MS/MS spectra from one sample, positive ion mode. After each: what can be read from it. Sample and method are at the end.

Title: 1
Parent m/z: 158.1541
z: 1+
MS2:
158.1540 = 1000 "C9H20NO+ (precursor)"
135.9817 = 20
135.9702 = 17
128.0000 = 12
121.9662 = 10
117.9596 = 24
112.1120 = 14
102.0914 = 459 "C5H12NO+"
90.9767 = 114
76.9335 = 14
Assignment: Ion C9H20NO+, likely [M+H]+ of C9H19NO; structure open. Eluted at 877 s.

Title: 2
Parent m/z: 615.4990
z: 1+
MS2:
615.4965 = 1000 "C39H67O5+ (precursor)"
121.1011 = 305
119.0855 = 279 "C9H11+"
109.1012 = 269 "C8H13+"
107.0854 = 380 "C8H11+"
105.0698 = 243 "C8H9+"
95.0855 = 621 "C7H11+"
93.0699 = 434 "C7H9+"
81.0700 = 701 "C6H9+"
79.0544 = 268 "C6H7+"
Assignment: Composition C39H67O5+; not identified further. Likely class: Glycerolipids. Eluted at 881 s.

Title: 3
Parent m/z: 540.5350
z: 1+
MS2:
540.5344 = 1000 "C34H70NO3+ (precursor)"
311.2942 = 487 "C20H39O2+"
284.2949 = 317 "C18H38NO+"
283.2634 = 203 "C18H35O2+"
256.2633 = 480 "C16H34NO+"
102.0913 = 135 "C5H12NO+"
88.0757 = 135 "C4H10NO+"
81.0699 = 52 "C6H9+"
71.0858 = 73 "C5H11+"
70.0655 = 86 "C4H8N+"
Assignment: Composition C34H70NO3+; not identified further. Eluted at 885 s.

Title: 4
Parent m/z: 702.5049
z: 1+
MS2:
585.0597 = 66
573.4862 = 1000 "C37H65O4+"
109.1009 = 71 "C8H13+"
107.0853 = 90 "C8H11+"
95.0855 = 195 "C7H11+"
93.0699 = 128 "C7H9+"
83.0855 = 66 "C6H11+"
81.0700 = 143 "C6H9+"
79.0547 = 65 "C6H7+"
73.0472 = 70
Assignment: Composition C38H73NO8P+; not identified further. Likely class: Glycerophospholipids. Eluted at 889 s.

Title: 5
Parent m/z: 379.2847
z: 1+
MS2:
219.2110 = 391 "C16H27+"
135.1167 = 420
121.1011 = 528
113.0597 = 802 "C6H9O2+"
95.0856 = 429 "C7H11+"
95.0492 = 1000 "C6H7O+"
93.0700 = 344 "C7H9+"
81.0700 = 535 "C6H9+"
81.0336 = 406 "C5H5O+"
79.0543 = 346 "C6H7+"
Assignment: Best ion formula, uncertain: C23H39O4+. Eluted at 909 s.

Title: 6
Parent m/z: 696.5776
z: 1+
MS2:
301.2524 = 1000 "C21H33O+"
121.1010 = 161
113.0597 = 471 "C6H9O2+"
105.0699 = 240 "C8H9+"
95.0856 = 238 "C7H11+"
95.0491 = 478 "C6H7O+"
93.0700 = 145 "C7H9+"
87.0441 = 146 "C4H7O2+"
81.0701 = 221 "C6H9+"
81.0336 = 371 "C5H5O+"
Assignment: Best ion formula, uncertain: C41H78NO7+. Eluted at 910 s.

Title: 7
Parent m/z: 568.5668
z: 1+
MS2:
568.5667 = 1000 "C36H74NO3+ (precursor)"
312.3257 = 306 "C20H42NO+"
311.2951 = 386 "C20H39O2+"
284.2954 = 425 "C18H38NO+"
283.2628 = 296 "C18H35O2+"
102.0914 = 139
95.0856 = 73 "C7H11+"
88.0757 = 165
85.1015 = 67 "C6H13+"
70.0655 = 142
Assignment: Composition C36H74NO3+; not identified further. Likely class: Fatty Acyls. Eluted at 913 s.

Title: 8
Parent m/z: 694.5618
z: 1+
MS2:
301.2525 = 1000 "C21H33O+"
135.1167 = 171
121.1011 = 172
113.0597 = 579 "C6H9O2+"
95.0855 = 253 "C7H11+"
95.0491 = 550 "C6H7O+"
93.0698 = 157 "C7H9+"
87.0439 = 159 "C4H7O2+"
81.0700 = 267 "C6H9+"
81.0337 = 370 "C5H5O+"
Assignment: Best ion formula, uncertain: C41H76NO7+. This ion alone may not settle the call. Eluted at 917 s.

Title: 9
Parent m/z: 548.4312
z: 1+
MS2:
531.4061 = 49 "C33H55O5+"
431.3892 = 187 "C29H51O2+"
265.1073 = 676 "C14H17O5+"
165.0910 = 1000 "C10H13O2+"
153.0913 = 137 "C9H13O2+"
149.0958 = 227 "C10H13O+"
111.1169 = 65 "C8H15+"
97.1013 = 84 "C7H13+"
83.0857 = 57 "C6H11+"
71.0858 = 60 "C5H11+"
Assignment: vitamin e succinate, Cc1c(C)c2c(c(C)c1OC(=O)CCC(=O)O)CCC(C)(CCCC(C)CCCC(C)CCCC(C)C)O2 or a close isomer (C33H54O5, [M+NH4]+). Likely class: Prenol lipids. Eluted at 921 s.
Structure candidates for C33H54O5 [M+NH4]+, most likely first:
0.36 vitamin e succinate, Cc1c(C)c2c(c(C)c1OC(=O)CCC(=O)O)CCC(C)(CCCC(C)CCCC(C)CCCC(C)C)O2
0.09 Cc1c(C)c(OC(=O)CCC(=O)O)c(C)c2c1CCC(C)(CCCC(C)CCCC(C)CCCC(C)C)O2
0.06 COC(=O)CC(=O)Oc1c(C)c(C)c2c(c1C)CCC(C)(CCCC(C)CCCC(C)CCCC(C)C)O2
0.06 CC(=O)OCC(=O)Oc1c(C)c(C)c2c(c1C)CCC(C)(CCCC(C)CCCC(C)CCCC(C)C)O2
0.03 C=CC(O)OC(=O)Oc1c(C)c(C)c2c(c1C)CCC(C)(CCCC(C)CCCC(C)CCCC(C)C)O2
0.40 none of these

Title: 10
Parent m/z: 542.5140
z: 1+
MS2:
524.5034 = 1000 "C33H66NO3+"
272.2590 = 146 "C16H34NO2+"
270.2791 = 296 "C17H36NO+"
252.2693 = 329 "C17H34N+"
240.2694 = 111 "C16H34N+"
97.1013 = 97 "C7H13+"
95.0856 = 161 "C7H11+"
83.0856 = 138 "C6H11+"
81.0701 = 190 "C6H9+"
70.0653 = 96 "C4H8N+"
Assignment: Ion C33H68NO4+, likely [M+H]+ of C33H67NO4; structure open. Likely class: Sphingolipids. Eluted at 922 s.

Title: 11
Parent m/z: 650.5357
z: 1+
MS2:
301.2515 = 224
293.2479 = 248 "C19H33O2+"
275.2373 = 1000 "C19H31O+"
113.0597 = 706 "C6H9O2+"
107.0490 = 192 "C7H7O+"
95.0856 = 232 "C7H11+"
95.0492 = 878 "C6H7O+"
87.0441 = 131 "C4H7O2+"
81.0337 = 427 "C5H5O+"
79.0545 = 142 "C6H7+"
Assignment: Best formula C39H68O6 as [M+NH4]+; not identified further. Eluted at 955 s.

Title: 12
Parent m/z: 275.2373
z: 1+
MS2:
275.2377 = 174 "C19H31O+ (precursor)"
107.0492 = 192 "C7H7O+"
106.0863 = 74
95.0856 = 84 "C7H11+"
95.0491 = 1000 "C6H7O+"
88.0759 = 176
81.0701 = 103 "C6H9+"
81.0336 = 515 "C5H5O+"
79.0543 = 81 "C6H7+"
70.0655 = 86
Assignment: Composition C19H31O+; not identified further. Possibly an in-source product of scan 11. Eluted at 956 s.

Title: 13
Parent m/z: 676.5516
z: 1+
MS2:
301.2527 = 813 "C21H33O+"
121.1011 = 210
113.0596 = 444 "C6H9O2+"
107.0493 = 246 "C7H7O+"
95.0856 = 323 "C7H11+"
95.0491 = 1000 "C6H7O+"
93.0699 = 196 "C7H9+"
81.0701 = 297 "C6H9+"
81.0336 = 678 "C5H5O+"
79.0545 = 191 "C6H7+"
Assignment: Level 4: C41H70O6 | [M+NH4]+. Eluted at 958 s.

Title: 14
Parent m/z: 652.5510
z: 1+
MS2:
604.5591 = 56
353.3452 = 38
295.2627 = 236 "C19H35O2+"
277.2527 = 1000 "C19H33O+"
275.2372 = 109 "C19H31O+"
113.0597 = 466 "C6H9O2+"
95.0491 = 655 "C6H7O+"
92.9416 = 39
83.0492 = 91 "C5H7O+"
81.0337 = 59 "C5H5O+"
Assignment: Best ion formula, uncertain: C39H74NO6+. Eluted at 984 s.

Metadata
Listed for the study as a whole: Homo sapiens, Solanum lycopersicum
Mass spectrometer: Q Exactive
Preparation in this study: Extraction in 70/30 MeOH/water, Oasis HLB SPE, resuspended with amitriptyline internal standard. UHPLC Kinetex C18 or C18 polar column, water/acetonitrile with formic acid, Q Exactive positive mode, data-dependent MS2.
Method: C18-polar chromatography, positive mode, Q Exactive
Extract: 70/30 methanol/water, SPE
Material: mixture of extracts
Group: mixture percent fecal 1_fecal 2_tomato_serum: 20_20_40_20
Data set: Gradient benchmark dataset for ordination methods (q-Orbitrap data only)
